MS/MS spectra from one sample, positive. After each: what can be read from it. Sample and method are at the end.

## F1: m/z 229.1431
193.1229:235,175.1102:99 C12H15O+ (3 H2O lost),166.1317:66,165.1261:507 C11H17O+ (CH2O2 + H2O lost),151.1134:62,151.0767:55,149.0947:261,148.1191:101,147.1158:999 C11H15+ (CH6O4 lost),145.1002:85,
137.1322:61 C10H17+ (C2H4O4 lost),133.1004:110 C10H13+ (C2H8O4 lost),133.0638:72,132.0887:69,131.0829:57,129.0702:64 C10H9+,123.1162:198 C9H15+,123.0795:133 C8H11O+,121.1013:380 C9H13+,121.0632:48,
119.0843:313 C9H11+,117.0682:62,109.0999:66 C8H13+,109.0637:234 C7H9O+,107.0845:86 C8H11+,107.0475:59,105.0691:704 C8H9+,99.0432:51,97.0625:62,95.0849:169 C7H11+,
93.0680:119,91.0539:267 C7H7+,85.0274:49,83.0510:55,81.0699:206 C6H9+,79.0548:57 C6H7+
Assignment: [M+H]+ of C12H20O4. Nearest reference: FA 12:2;O2; the fit is partial. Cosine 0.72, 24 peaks. tR 3.4 min.

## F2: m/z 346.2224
346.2230:317 C17H32NO6+ precursor,344.2434:309,287.1469:61 C14H23O6+ (C3H9N lost),269.1357:56 C14H21O5+ (C3H11NO lost),267.1606:57,245.0671:37,242.1476:37,241.1409:92,203.1276:152 C10H19O4+,185.1178:163 C10H17O3+,
169.0864:119 C9H13O3+,165.1279:59 C11H17O+,153.1266:96 C10H17O+,149.0962:38,147.1163:77 C11H15+,145.1031:53,144.1020:173 C7H14NO2+,141.0165:119,140.1144:63,139.1118:315 C9H15O+,
137.1327:43 C10H17+,135.1161:111 C10H15+,123.1155:51 C9H15+,123.0787:37,121.1008:151 C9H13+,121.0655:42,109.1008:39,107.0845:75 C8H11+,105.0673:49,97.0639:51 C6H9O+,
95.0850:113 C7H11+,93.0689:59 C7H9+,91.0546:41 C7H7+,86.0321:65,85.0283:999 C4H5O2+,81.0693:67 C6H9+
Assignment: Level 3: CAR 10:1;O2 | C17H31NO6 | [M+H]+. tR 3.4 min.

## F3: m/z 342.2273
342.2258:275 C18H32NO5+ precursor,267.1592:124 C15H23O4+ (C3H9NO lost),251.1307:46,181.1234:71,169.0836:58,167.1074:135,165.1270:100 C11H17O+,163.1125:105,163.0752:38,155.1170:35,
153.1240:61,151.1116:49 C10H15O+,149.0969:36,148.0763:43,147.1162:114 C11H15+,145.0993:159,144.1010:235 C7H14NO2+,139.1104:79 C9H15O+,137.1328:51 C10H17+,135.1162:173 C10H15+,
133.0994:41,129.0756:55,123.1162:239 C9H15+,123.0807:37,121.1003:154 C9H13+,119.0860:84 C9H11+,114.0663:41,111.0806:35,107.0857:114 C8H11+,105.0708:105,
95.0852:125 C7H11+,93.0694:96 C7H9+,91.0521:38,85.0281:999 C4H5O2+,83.0484:44 C5H7O+,81.0699:185 C6H9+
Assignment: acylcarnitine; CAR 11:2;O; C18H31NO5; [M+H]+. tR 3.4 min.

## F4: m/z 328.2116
328.2116:999 C17H30NO5+ precursor,269.1393:161,251.1270:52 C14H19O4+ (C3H11NO lost),213.0761:76 C10H13O5+,191.1042:99,168.1051:61,167.1060:756 C10H15O2+,159.1168:62 C12H15+,153.1269:52 C10H17O+,153.0915:53 C9H13O2+,
151.0751:67 C9H11O2+,149.0946:265 C10H13O+,147.0794:55 C10H11O+,145.1003:97 C11H13+,145.0481:60 C6H9O4+,144.1023:269 C7H14NO2+,141.1271:88 C9H17O+,139.1110:182 C9H15O+,135.1163:60 C10H15+,135.0802:64 C9H11O+,
133.1013:81 C10H13+,131.0841:116 C10H11+,125.0959:519 C8H13O+,123.0777:92,121.1002:182 C9H13+,119.0843:70 C9H11+,111.0424:53,107.0852:497 C8H11+,105.0692:77 C8H9+,97.1015:112 C7H13+,
95.0866:61,93.0693:87 C7H9+,85.0288:530 C4H5O2+,84.0777:55,81.0694:259 C6H9+,79.0544:75 C6H7+
Assignment: [M+H]+ of CAR 10:2;O, C17H29NO5 (rule-based lipid annotation). tR 3.5 min.

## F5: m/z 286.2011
286.2010:144 C15H28NO4+ precursor,227.1272:99 C12H19O4+ (C3H9N lost),144.1010:109 C7H14NO2+,86.0314:46,85.0281:999 C4H5O2+
Assignment: The ion is C15H28NO4+. Likely class: Fatty Acyls. tR 3.6 min.

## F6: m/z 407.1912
405.2482:150,274.1427:54,233.1160:78,232.0997:40,229.0844:64,215.1376:57,213.1480:65 C12H21O3+,196.1408:40,195.1373:235 C12H19O2+,177.1261:133 C12H17O+,
167.1424:210 C11H19O+,159.1148:73,151.1133:92,150.1359:98,149.1317:999 C11H17+,147.1153:48,141.0170:189 C6H5O4+,139.0742:56 C8H11O2+,135.1161:248 C10H15+,135.0808:39,
133.1013:124 C10H13+,125.0593:36,121.1004:75 C9H13+,121.0636:46 C8H9O+,113.0955:76 C7H13O+,111.0808:39,111.0431:63 C6H7O2+,107.0855:137 C8H11+,99.0805:79 C6H11O+,97.0643:32,
93.0692:92 C7H9+,85.1005:39,85.0280:31,81.0692:72 C6H9+,79.0536:46 C6H7+
Assignment: Ion C18H31O10+, likely [M+H]+ of C18H30O10; structure open. tR 3.6 min.

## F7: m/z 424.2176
213.1468:66 C12H21O3+,196.1416:52,195.1374:292 C12H19O2+,180.1010:32,177.1265:183 C12H17O+,167.1431:232 C11H19O+,159.1162:64 C12H15+,153.0917:32,150.1356:129,149.1319:999 C11H17+,
141.0172:187 C6H5O4+,139.0744:47 C8H11O2+,137.0593:37,136.1196:30,135.1163:200 C10H15+,135.0805:37,133.1009:44 C10H13+,121.1011:70 C9H13+,113.0954:100 C7H13O+,111.0438:72 C6H7O2+,
107.0856:109 C8H11+,99.0801:85 C6H11O+,95.0851:58 C7H11+,95.0121:45 C5H3O2+,93.0694:95 C7H9+,81.0702:55 C6H9+
Assignment: Ion C18H34NO10+, likely [M+NH4]+ of C18H30O10; structure open. tR 3.6 min.

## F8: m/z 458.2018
265.1431:58 C15H21O4+,248.1372:52,247.1326:208 C15H19O3+,229.1206:47 C15H17O2+,175.0744:35,152.0781:134,151.0745:999 C9H11O2+,141.0166:82
Assignment: Ion C21H32NO10+, likely [M+NH4]+ of C21H28O10; structure open. Likely class: Organooxygen compounds. tR 3.6 min.
Ranked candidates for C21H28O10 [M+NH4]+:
  0.18 gamma-CEHC glucuronide, Cc1c(OC2OC(C(=O)O)C(O)C(O)C2O)cc2c(c1C)OC(C)(CCC(=O)O)CC2
  0.82 not listed

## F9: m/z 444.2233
265.1423:51 C15H21O4+,248.1364:35,247.1320:173 C15H19O3+,175.0740:30,152.0784:105,151.0747:999 C9H11O2+,137.0601:58 C8H9O2+
Assignment: Ion C21H34NO9+, likely [M+NH4]+ of C21H30O9; structure open. tR 3.6 min.
Ranked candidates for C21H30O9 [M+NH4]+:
  0.37 gamma-CEHC Glc, Cc1c(OC2OC(CO)C(O)C(O)C2O)cc2c(c1C)OC(C)(CCC(=O)O)CC2
  0.63 not listed

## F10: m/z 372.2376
372.2378:999 C19H34NO6+ precursor,277.1419:65 C16H21O4+ (C3H13NO2 lost),213.1494:49,211.1335:73 C12H19O3+,193.1221:122 C12H17O2+,177.0526:88,175.1116:110 C12H15O+,171.1377:82 C10H19O2+,165.1276:54 C11H17O+,153.1264:72 C10H17O+,
151.1118:175 C10H15O+,149.1316:74 C11H17+,149.0945:51,147.1159:100 C11H15+,145.1002:83 C11H13+,144.1003:200,137.0579:60,135.1154:219 C10H15+,134.1022:51,133.1003:350 C10H13+,
131.0852:65 C10H11+,127.1119:124 C8H15O+,123.1153:108,121.1003:56 C9H13+,119.0848:66 C9H11+,111.0442:47 C6H7O2+,109.1007:283 C8H13+,107.0844:102 C8H11+,105.0699:103 C8H9+,95.0854:161 C7H11+,
95.0490:48 C6H7O+,93.0703:114 C7H9+,91.0534:48 C7H7+,85.0284:320 C4H5O2+,83.0858:47 C6H11+,81.0708:165
Assignment: acylcarnitine; CAR 12:2;O2; C19H33NO6; [M+H]+. tR 3.7 min.

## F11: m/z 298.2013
298.2035:197 C16H28NO4+ precursor,239.1271:159 C13H19O4+ (C3H9N lost),219.0980:45,179.0714:65,173.1024:44,168.1007:55 C9H14NO2+,159.1163:62 C12H15+,157.0983:118,157.0491:103 C7H9O4+,154.0858:59 C8H12NO2+,
151.1110:46 C10H15O+,147.0800:65 C10H11O+,145.0998:105 C11H13+,144.1008:114 C7H14NO2+,139.1098:46,137.0975:60,135.1161:49 C10H15+,135.0794:100 C9H11O+,131.0865:68,129.0724:53,
126.1282:173 C8H16N+,123.0801:57 C8H11O+,121.1003:48 C9H13+,121.0628:57,119.0860:142 C9H11+,117.0703:80 C9H9+,110.1026:51,109.1002:150 C8H13+,107.0855:57 C8H11+,105.0703:67 C8H9+,
99.0415:55,95.0864:43,93.0673:47,91.0557:59,86.0312:47,85.0281:999 C4H5O2+
Assignment: [M+H]+ of CAR 9:2, C16H27NO4 (rule-based lipid annotation). tR 3.8 min.

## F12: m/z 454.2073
279.1782:191,278.1748:999 C16H24NO3+,193.0856:35,168.1373:45 C10H18NO+,149.0587:33,141.0174:48 C6H5O4+,86.0963:148 C5H12N+
Assignment: Ion C22H32NO9+, likely [M+H]+ of C22H31NO9; structure open. Likely class: Organooxygen compounds. tR 3.8 min.
Ranked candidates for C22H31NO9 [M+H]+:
  0.12 O=C(O)C1OC(Oc2cc(CCCCC(=O)N3CCCCC3)ccc2O)C(O)C(O)C1O (in silico)
  0.10 O=C(O)C1OC(Oc2ccc(CCCCC(=O)N3CCCCC3)cc2O)C(O)C(O)C1O (in silico)
  0.78 not listed

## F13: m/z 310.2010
310.2010:157 C17H28NO4+ precursor,262.1522:61,251.1265:124 C14H19O4+ (C3H9N lost),245.1020:121,230.0782:93,218.0224:64,191.1081:63,173.0581:99,169.0865:64,167.1063:283 C10H15O2+,
157.0779:101,157.0483:45 C7H9O4+,156.0760:999,156.0108:339,155.0677:65,154.0604:96,149.0972:181,147.0808:68 C10H11O+,145.0995:77,144.1012:112 C7H14NO2+,
141.0518:65,131.0831:52,130.0646:242 C9H8N+,127.0507:70,125.0591:41 C7H9O2+,121.1003:91 C9H13+,119.0841:78,108.0440:363 C6H6NO+,107.0862:47 C8H11+,107.0500:44,
105.0693:120 C8H9+,93.0685:136,92.0493:174 C6H6N+,91.0539:72 C7H7+,85.0281:833 C4H5O2+,81.0686:43 C6H9+
Assignment: Level 3: CAR 10:3 | C17H27NO4 | [M+H]+. tR 3.8 min.

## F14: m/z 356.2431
356.2411:594 C19H34NO5+ precursor,297.1689:128 C16H25O5+ (C3H9N lost),279.1763:93,278.1736:999 C16H24NO3+ (C3H10O2 lost),274.1425:431,260.1619:128,195.1372:130 C12H19O2+,193.0850:126 C11H13O3+,190.0600:149,189.0542:677 C11H9O3+,
168.1379:195 C10H18NO+,165.0924:103,161.0593:157 C10H9O2+,159.1145:85,154.1296:122,153.1267:829 C10H17O+,151.1104:235 C10H15O+,149.1314:270 C11H17+,149.0600:191 C9H9O2+,147.0790:149 C10H11O+,
145.1035:96,144.1015:297 C7H14NO2+,137.1317:178 C10H17+,135.1158:311 C10H15+,133.0646:87 C9H9O+,127.0966:83,123.0446:117 C7H7O2+,121.0998:102 C9H13+,119.0848:88 C9H11+,117.0703:92 C9H9+,
112.0749:143 C6H10NO+,107.0846:139 C8H11+,97.0632:87,93.0691:139 C7H9+,86.0954:386 C5H12N+,85.0282:870 C4H5O2+
Assignment: acylcarnitine; CAR 12:2;O; C19H33NO5; [M+H]+. tR 3.9 min.

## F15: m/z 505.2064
331.1813:33,330.1778:243,329.1745:999 C20H25O4+,312.1674:34,311.1639:127 C20H23O3+,294.1555:47,293.1536:254 C20H21O2+,251.1077:32,213.0905:94 C14H13O2+,147.0434:207 C9H7O2+,
141.0174:136 C6H5O4+
Assignment: Ion C26H33O10+, likely [M+H]+ of C26H32O10; structure open. tR 3.9 min.

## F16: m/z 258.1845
258.1852:973 C17H24NO+ precursor,241.1608:39,229.1572:67 C16H21O+ (CH3N lost),216.1454:135,215.1423:817 C15H19O+ (C2H5N lost),214.1307:156,213.1267:999 C15H17O+ (C2H7N lost),199.1106:59 C14H15O+ (C3H9N lost),198.1035:125 C14H14O+•,174.1011:34,
173.0966:176 C12H13O+ (C5H11N lost),172.0841:78,171.0791:415 C12H11O+ (C5H13N lost),161.0954:34,159.0798:185 C11H11O+ (C6H13N lost),148.0834:56,147.0799:486 C10H11O+,135.0798:52 C9H11O+,133.0998:30,121.0635:110 C8H9O+,
119.0857:30
Assignment: The ion is C17H24NO+. Likely class: Morphinans. tR 3.9 min.

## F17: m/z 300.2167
300.2173:185 C16H30NO4+ precursor,241.1426:135 C13H21O4+ (C3H9N lost),171.0637:30,144.1007:116 C7H14NO2+,139.1109:115 C9H15O+,121.1004:32,111.1164:89 C8H15+,86.0312:37,85.0281:999 C4H5O2+,69.0699:46 C5H9+
Assignment: Fragments are those of a acylcarnitine. Mass fits CAR 9:1, C16H29NO4, as [M+H]+. tR 3.9 min.

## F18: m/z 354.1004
354.1024:47 C16H20NO6S+ precursor,275.1472:114,274.1433:654 C16H20NO3+ (SO3 lost),273.1341:34,269.0123:30,190.0570:155,189.0539:999 C11H9O3+,171.0441:110 C11H7O2+,162.0650:49,161.0589:206 C10H9O2+,
152.1064:116 C9H14NO+,151.0998:56,150.0905:35,147.0436:117 C9H7O2+,143.0485:67 C10H7O+,137.0827:40,133.0637:59 C9H9O+,123.0434:153 C7H7O2+,115.0533:74 C9H7+,112.0750:52 C6H10NO+,
86.0959:42 C5H12N+
Assignment: Ion C16H20NO6S+, likely [M+H]+ of C16H19NO6S; structure open. tR 4.0 min.
Ranked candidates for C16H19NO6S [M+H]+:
  0.08 O=C(C=CC=Cc1ccc(O)c(OS(=O)(=O)O)c1)N1CCCCC1 (in silico)
  0.07 O=C(C=CC=Cc1ccc(OS(=O)(=O)O)c(O)c1)N1CCCCC1 (in silico)
  0.85 not listed

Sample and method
Species: Homo sapiens
Instrument: maXis
Material: urine
Treatment: storage in freezer for 3 months
Project: Urine Storage Study 5.16.22
